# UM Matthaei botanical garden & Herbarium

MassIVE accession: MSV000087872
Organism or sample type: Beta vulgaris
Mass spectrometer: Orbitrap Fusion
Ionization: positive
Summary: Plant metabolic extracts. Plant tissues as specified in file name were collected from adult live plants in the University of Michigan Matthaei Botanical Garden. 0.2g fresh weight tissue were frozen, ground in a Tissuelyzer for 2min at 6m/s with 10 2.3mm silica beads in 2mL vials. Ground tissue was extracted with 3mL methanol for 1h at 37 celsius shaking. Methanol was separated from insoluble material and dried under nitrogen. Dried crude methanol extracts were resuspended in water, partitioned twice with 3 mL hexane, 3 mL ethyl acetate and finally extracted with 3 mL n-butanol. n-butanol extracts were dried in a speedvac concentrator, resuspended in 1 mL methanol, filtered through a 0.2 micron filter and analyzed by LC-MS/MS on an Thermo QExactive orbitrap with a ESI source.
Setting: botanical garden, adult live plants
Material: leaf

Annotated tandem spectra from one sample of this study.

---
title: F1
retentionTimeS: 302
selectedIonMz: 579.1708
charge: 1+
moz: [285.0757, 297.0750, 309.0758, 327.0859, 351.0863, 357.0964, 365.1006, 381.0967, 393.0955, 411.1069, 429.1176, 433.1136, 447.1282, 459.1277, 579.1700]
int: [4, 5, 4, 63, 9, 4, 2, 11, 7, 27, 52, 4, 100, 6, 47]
ion: ["C16H13O5+", "C17H13O5+", "C18H13O5+", "C18H15O6+", "C20H15O6+", "C19H17O7+", null, "C21H17O7+ (C6H14O7 lost)", null, "C22H19O8+ (C5H12O6 lost)", "C22H21O9+ (C5H10O5 lost)", "C21H21O10+ (C6H10O4 lost)", "C22H23O10+ (C5H8O4 lost)", "C23H23O10+ (C4H8O4 lost)", "C27H31O14+ (precursor)"]
Interpretation: Likely formula C27H30O14 ([M+H]+, ion C27H31O14+). Confidence 1.00.

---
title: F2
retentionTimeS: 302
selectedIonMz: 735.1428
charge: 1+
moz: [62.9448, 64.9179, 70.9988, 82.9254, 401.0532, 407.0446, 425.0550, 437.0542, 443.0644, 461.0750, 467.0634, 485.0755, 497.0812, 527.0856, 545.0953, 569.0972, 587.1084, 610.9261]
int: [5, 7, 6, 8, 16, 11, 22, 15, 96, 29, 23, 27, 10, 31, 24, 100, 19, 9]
ion: [null, null, null, null, "C16H17O10S+", null, null, "C19H17O10S+", "C18H19O11S+", "C18H21O12S+", "C20H19O11S+", null, "C14H25O17S+", null, "C22H25O14S+ (C7H10O6 lost)", null, null, null]
Interpretation: Level 4: C29H34O20S | [M+H]+.

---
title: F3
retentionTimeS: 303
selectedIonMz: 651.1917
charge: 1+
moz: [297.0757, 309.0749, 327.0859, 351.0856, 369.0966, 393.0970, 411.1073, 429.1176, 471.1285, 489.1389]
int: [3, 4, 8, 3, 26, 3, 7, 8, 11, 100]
ion: [null, null, "C18H15O6+", null, "C20H17O7+", null, "C22H19O8+", "C22H21O9+", "C24H23O10+ (C6H12O6 lost)", "C24H25O11+ (C6H10O5 lost)"]
Interpretation: Likely formula C30H34O16 ([M+H]+, ion C30H35O16+). Class: Flavonoids. Confidence 1.00.

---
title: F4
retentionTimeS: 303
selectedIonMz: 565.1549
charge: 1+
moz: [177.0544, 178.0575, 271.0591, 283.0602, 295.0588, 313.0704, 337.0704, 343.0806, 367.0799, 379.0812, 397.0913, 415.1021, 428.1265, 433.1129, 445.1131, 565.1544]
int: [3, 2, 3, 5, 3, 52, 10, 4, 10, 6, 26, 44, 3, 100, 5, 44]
ion: [null, null, null, "C16H11O5+", null, "C17H13O6+", "C19H13O6+", null, "C20H15O7+ (C6H14O7 lost)", null, "C21H17O8+ (C5H12O6 lost)", "C21H19O9+ (C5H10O5 lost)", null, "C21H21O10+ (C5H8O4 lost)", "C22H21O10+ (C4H8O4 lost)", "C26H29O14+ (precursor)"]
Interpretation: Likely formula C26H28O14 ([M+H]+, ion C26H29O14+). Confidence 1.00.
Chance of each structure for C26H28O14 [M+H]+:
O=c1cc(-c2ccc(O)cc2)oc2c(C3OC(CO)C(O)C(O)C3OC3OCC(O)C(O)C3O)c(O)cc(O)c12 0.34
Isovitexin 2''-O-arabinoside, O=c1cc(-c2ccc(O)cc2)oc2cc(O)c(C3OC(CO)C(O)C(O)C3OC3OCC(O)C(O)C3O)c(O)c12 0.13
not listed 0.53

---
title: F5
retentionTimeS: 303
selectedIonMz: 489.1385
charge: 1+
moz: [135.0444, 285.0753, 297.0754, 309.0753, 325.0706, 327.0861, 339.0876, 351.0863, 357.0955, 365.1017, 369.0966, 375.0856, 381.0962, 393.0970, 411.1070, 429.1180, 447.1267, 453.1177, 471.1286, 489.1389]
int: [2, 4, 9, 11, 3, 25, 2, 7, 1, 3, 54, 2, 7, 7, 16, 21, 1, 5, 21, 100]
ion: [null, "C16H13O5+", "C17H13O5+ (C7H12O6 lost)", "C18H13O5+ (C6H12O6 lost)", "C18H13O6+ (C6H12O5 lost)", "C18H15O6+ (C6H10O5 lost)", null, "C20H15O6+ (C4H10O5 lost)", null, "C21H17O6+ (C3H8O5 lost)", "C20H17O7+ (C4H8O4 lost)", null, "C21H17O7+ (C3H8O4 lost)", "C22H17O7+ (C2H8O4 lost)", "C22H19O8+ (C2H6O3 lost)", "C22H21O9+ (C2H4O2 lost)", null, "C24H21O9+ (2 H2O lost)", "C24H23O10+ (H2O lost)", "C24H25O11+ (precursor)"]
Interpretation: Composition C24H25O11+; not identified further. Class: Flavonoids. May be an in-source fragment. Confidence 1.00.

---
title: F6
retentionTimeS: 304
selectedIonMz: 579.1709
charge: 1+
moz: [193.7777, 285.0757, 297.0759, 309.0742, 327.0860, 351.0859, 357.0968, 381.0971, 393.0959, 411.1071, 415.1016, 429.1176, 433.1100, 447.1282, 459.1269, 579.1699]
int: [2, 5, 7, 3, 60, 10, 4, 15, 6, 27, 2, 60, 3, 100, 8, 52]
ion: [null, "C16H13O5+", "C17H13O5+", null, "C18H15O6+", "C20H15O6+", null, "C21H17O7+ (C6H14O7 lost)", null, "C22H19O8+ (C5H12O6 lost)", null, "C22H21O9+ (C5H10O5 lost)", null, "C22H23O10+ (C5H8O4 lost)", "C23H23O10+ (C4H8O4 lost)", "C27H31O14+ (precursor)"]
Interpretation: Likely formula C27H30O14 ([M+H]+, ion C27H31O14+). Confidence 1.00.

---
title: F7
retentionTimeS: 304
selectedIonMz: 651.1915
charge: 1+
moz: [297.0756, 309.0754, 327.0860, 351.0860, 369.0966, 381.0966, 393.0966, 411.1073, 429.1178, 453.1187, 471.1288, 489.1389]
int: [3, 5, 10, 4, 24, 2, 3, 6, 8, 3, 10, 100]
ion: [null, "C18H13O5+", "C18H15O6+", "C20H15O6+", "C20H17O7+", null, null, "C22H19O8+", "C22H21O9+", null, "C24H23O10+ (C6H12O6 lost)", "C24H25O11+ (C6H10O5 lost)"]
Interpretation: Likely formula C30H34O16 ([M+H]+, ion C30H35O16+). Class: Flavonoids. Confidence 1.00.

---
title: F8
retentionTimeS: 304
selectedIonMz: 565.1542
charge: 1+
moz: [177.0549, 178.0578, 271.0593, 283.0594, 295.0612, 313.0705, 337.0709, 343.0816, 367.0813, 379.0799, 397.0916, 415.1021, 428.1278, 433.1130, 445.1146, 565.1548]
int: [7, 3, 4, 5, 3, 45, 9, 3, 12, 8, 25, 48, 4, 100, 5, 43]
ion: ["C10H9O3+", null, "C15H11O5+", "C16H11O5+", null, "C17H13O6+", "C19H13O6+", null, "C20H15O7+ (C6H14O7 lost)", null, "C21H17O8+ (C5H12O6 lost)", "C21H19O9+ (C5H10O5 lost)", null, "C21H21O10+ (C5H8O4 lost)", "C22H21O10+ (C4H8O4 lost)", "C26H29O14+ (precursor)"]
Interpretation: Likely formula C26H28O14 ([M+H]+, ion C26H29O14+). Confidence 1.00.
Chance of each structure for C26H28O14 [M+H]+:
O=c1cc(-c2ccc(O)cc2)oc2c(C3OC(CO)C(O)C(O)C3OC3OCC(O)C(O)C3O)c(O)cc(O)c12 0.34
Isovitexin 2''-O-arabinoside, O=c1cc(-c2ccc(O)cc2)oc2cc(O)c(C3OC(CO)C(O)C(O)C3OC3OCC(O)C(O)C3O)c(O)c12 0.13
not listed 0.53

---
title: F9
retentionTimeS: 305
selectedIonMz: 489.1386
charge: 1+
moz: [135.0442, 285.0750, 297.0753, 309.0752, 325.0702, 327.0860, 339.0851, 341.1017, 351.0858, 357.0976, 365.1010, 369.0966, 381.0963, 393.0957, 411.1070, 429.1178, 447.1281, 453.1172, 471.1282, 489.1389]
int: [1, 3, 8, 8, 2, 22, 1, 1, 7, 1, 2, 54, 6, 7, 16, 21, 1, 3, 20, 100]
ion: [null, "C16H13O5+", "C17H13O5+ (C7H12O6 lost)", "C18H13O5+ (C6H12O6 lost)", null, "C18H15O6+ (C6H10O5 lost)", null, null, "C20H15O6+ (C4H10O5 lost)", null, null, "C20H17O7+ (C4H8O4 lost)", "C21H17O7+ (C3H8O4 lost)", "C22H17O7+ (C2H8O4 lost)", "C22H19O8+ (C2H6O3 lost)", "C22H21O9+ (C2H4O2 lost)", null, "C24H21O9+ (2 H2O lost)", "C24H23O10+ (H2O lost)", "C24H25O11+ (precursor)"]
Interpretation: Composition C24H25O11+; not identified further. Class: Flavonoids. May be an in-source fragment. Confidence 1.00.

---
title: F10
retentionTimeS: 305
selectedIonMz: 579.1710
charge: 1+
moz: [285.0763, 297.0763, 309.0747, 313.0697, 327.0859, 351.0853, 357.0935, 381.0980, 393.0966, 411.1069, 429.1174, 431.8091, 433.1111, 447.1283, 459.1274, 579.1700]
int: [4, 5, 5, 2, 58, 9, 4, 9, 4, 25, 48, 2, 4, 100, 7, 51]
ion: ["C16H13O5+", "C17H13O5+", "C18H13O5+", null, "C18H15O6+", "C20H15O6+", null, "C21H17O7+ (C6H14O7 lost)", null, "C22H19O8+ (C5H12O6 lost)", "C22H21O9+ (C5H10O5 lost)", null, "C21H21O10+ (C6H10O4 lost)", "C22H23O10+ (C5H8O4 lost)", "C23H23O10+ (C4H8O4 lost)", "C27H31O14+ (precursor)"]
Interpretation: Likely formula C27H30O14 ([M+H]+, ion C27H31O14+). Confidence 1.00.

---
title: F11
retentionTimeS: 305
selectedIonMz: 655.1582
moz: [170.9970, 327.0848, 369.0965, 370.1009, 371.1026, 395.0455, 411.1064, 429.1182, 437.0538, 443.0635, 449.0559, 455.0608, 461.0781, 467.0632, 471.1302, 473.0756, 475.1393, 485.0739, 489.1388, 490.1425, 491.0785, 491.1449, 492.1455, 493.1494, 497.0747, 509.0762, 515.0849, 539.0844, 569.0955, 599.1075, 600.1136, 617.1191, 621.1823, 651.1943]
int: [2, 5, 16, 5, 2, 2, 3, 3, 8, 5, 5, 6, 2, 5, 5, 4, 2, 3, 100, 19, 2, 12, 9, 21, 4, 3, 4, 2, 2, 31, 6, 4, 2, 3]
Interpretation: Not annotated.

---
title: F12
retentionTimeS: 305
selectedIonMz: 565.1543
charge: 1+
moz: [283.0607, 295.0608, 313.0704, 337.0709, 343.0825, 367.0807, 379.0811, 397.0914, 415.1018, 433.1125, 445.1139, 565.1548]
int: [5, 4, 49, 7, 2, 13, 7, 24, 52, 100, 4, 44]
ion: ["C16H11O5+", "C17H11O5+", "C17H13O6+", "C19H13O6+", null, "C20H15O7+ (C6H14O7 lost)", null, "C21H17O8+ (C5H12O6 lost)", "C21H19O9+ (C5H10O5 lost)", "C21H21O10+ (C5H8O4 lost)", "C22H21O10+ (C4H8O4 lost)", "C26H29O14+ (precursor)"]
Interpretation: Likely formula C26H28O14 ([M+H]+, ion C26H29O14+). Confidence 1.00.
Chance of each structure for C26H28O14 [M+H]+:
O=c1cc(-c2ccc(O)cc2)oc2c(C3OC(CO)C(O)C(O)C3OC3OCC(O)C(O)C3O)c(O)cc(O)c12 0.34
Isovitexin 2''-O-arabinoside, O=c1cc(-c2ccc(O)cc2)oc2cc(O)c(C3OC(CO)C(O)C(O)C3OC3OCC(O)C(O)C3O)c(O)c12 0.13
not listed 0.53

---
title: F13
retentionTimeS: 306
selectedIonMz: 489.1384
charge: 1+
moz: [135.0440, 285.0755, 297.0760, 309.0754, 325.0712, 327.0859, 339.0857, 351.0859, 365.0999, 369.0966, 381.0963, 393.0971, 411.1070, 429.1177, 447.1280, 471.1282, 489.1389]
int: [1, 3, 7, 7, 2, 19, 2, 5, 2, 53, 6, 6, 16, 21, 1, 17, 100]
ion: [null, "C16H13O5+", "C17H13O5+ (C7H12O6 lost)", "C18H13O5+ (C6H12O6 lost)", "C18H13O6+ (C6H12O5 lost)", "C18H15O6+ (C6H10O5 lost)", null, "C20H15O6+ (C4H10O5 lost)", null, "C20H17O7+ (C4H8O4 lost)", "C21H17O7+ (C3H8O4 lost)", "C22H17O7+ (C2H8O4 lost)", "C22H19O8+ (C2H6O3 lost)", "C22H21O9+ (C2H4O2 lost)", null, "C24H23O10+ (H2O lost)", "C24H25O11+ (precursor)"]
Interpretation: Composition C24H25O11+; not identified further. Class: Flavonoids. May be an in-source fragment. Confidence 1.00.

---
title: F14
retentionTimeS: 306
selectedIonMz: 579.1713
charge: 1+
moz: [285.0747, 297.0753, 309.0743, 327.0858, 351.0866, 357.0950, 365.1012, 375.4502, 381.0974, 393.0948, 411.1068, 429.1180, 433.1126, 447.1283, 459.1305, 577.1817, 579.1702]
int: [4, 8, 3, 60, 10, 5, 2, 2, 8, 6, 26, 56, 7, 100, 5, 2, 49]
ion: [null, "C17H13O5+", null, "C18H15O6+", "C20H15O6+", null, null, null, "C21H17O7+ (C6H14O7 lost)", null, "C22H19O8+ (C5H12O6 lost)", "C22H21O9+ (C5H10O5 lost)", "C21H21O10+ (C6H10O4 lost)", "C22H23O10+ (C5H8O4 lost)", "C23H23O10+ (C4H8O4 lost)", null, "C27H31O14+ (precursor)"]
Interpretation: Likely formula C27H30O14 ([M+H]+, ion C27H31O14+). Confidence 1.00.

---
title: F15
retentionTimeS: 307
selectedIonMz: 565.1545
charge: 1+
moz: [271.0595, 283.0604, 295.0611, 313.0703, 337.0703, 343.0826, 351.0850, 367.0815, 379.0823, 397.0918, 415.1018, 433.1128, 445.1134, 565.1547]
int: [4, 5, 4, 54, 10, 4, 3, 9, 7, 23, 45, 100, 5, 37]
ion: [null, "C16H11O5+", null, "C17H13O6+", "C19H13O6+", null, null, "C20H15O7+ (C6H14O7 lost)", null, "C21H17O8+ (C5H12O6 lost)", "C21H19O9+ (C5H10O5 lost)", "C21H21O10+ (C5H8O4 lost)", "C22H21O10+ (C4H8O4 lost)", "C26H29O14+ (precursor)"]
Interpretation: Likely formula C26H28O14 ([M+H]+, ion C26H29O14+). Confidence 1.00.
Chance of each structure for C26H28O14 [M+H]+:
O=c1cc(-c2ccc(O)cc2)oc2c(C3OC(CO)C(O)C(O)C3OC3OCC(O)C(O)C3O)c(O)cc(O)c12 0.34
Isovitexin 2''-O-arabinoside, O=c1cc(-c2ccc(O)cc2)oc2cc(O)c(C3OC(CO)C(O)C(O)C3OC3OCC(O)C(O)C3O)c(O)c12 0.13
not listed 0.53

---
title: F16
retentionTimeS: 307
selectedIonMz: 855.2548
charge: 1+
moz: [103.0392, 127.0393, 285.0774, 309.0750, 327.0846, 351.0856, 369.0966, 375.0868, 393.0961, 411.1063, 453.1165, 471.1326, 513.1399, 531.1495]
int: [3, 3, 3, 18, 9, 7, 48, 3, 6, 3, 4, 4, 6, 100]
ion: [null, null, null, "C18H13O5+", null, "C20H15O6+", "C20H17O7+", null, "C22H17O7+", null, "C24H21O9+", "C17H27O15+", "C26H25O11+", "C26H27O12+"]
Interpretation: Likely formula C38H46O22 ([M+H]+, ion C38H47O22+). Confidence 0.90.

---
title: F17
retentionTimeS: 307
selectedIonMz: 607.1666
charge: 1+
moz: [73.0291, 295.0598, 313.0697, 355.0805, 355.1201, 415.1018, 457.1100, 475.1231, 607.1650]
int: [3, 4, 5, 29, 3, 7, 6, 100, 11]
ion: [null, null, "C17H13O6+", "C19H15O7+", null, "C21H19O9+ (C7H12O6 lost)", null, "C23H23O11+ (C5H8O4 lost)", "C28H31O15+ (precursor)"]
Interpretation: Likely formula C28H30O15 ([M+H]+, ion C28H31O15+). Confidence 1.00.

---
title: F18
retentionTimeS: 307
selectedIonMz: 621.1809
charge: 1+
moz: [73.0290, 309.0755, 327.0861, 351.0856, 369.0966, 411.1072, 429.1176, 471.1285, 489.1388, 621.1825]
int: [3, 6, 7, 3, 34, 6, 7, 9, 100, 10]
ion: [null, "C18H13O5+", "C18H15O6+", null, "C20H17O7+", "C22H19O8+", "C22H21O9+ (C7H12O6 lost)", "C24H23O10+ (C5H10O5 lost)", "C24H25O11+ (C5H8O4 lost)", "C29H33O15+ (precursor)"]
Interpretation: Likely formula C29H32O15 ([M+H]+, ion C29H33O15+). Class: Flavonoids. Confidence 1.00.
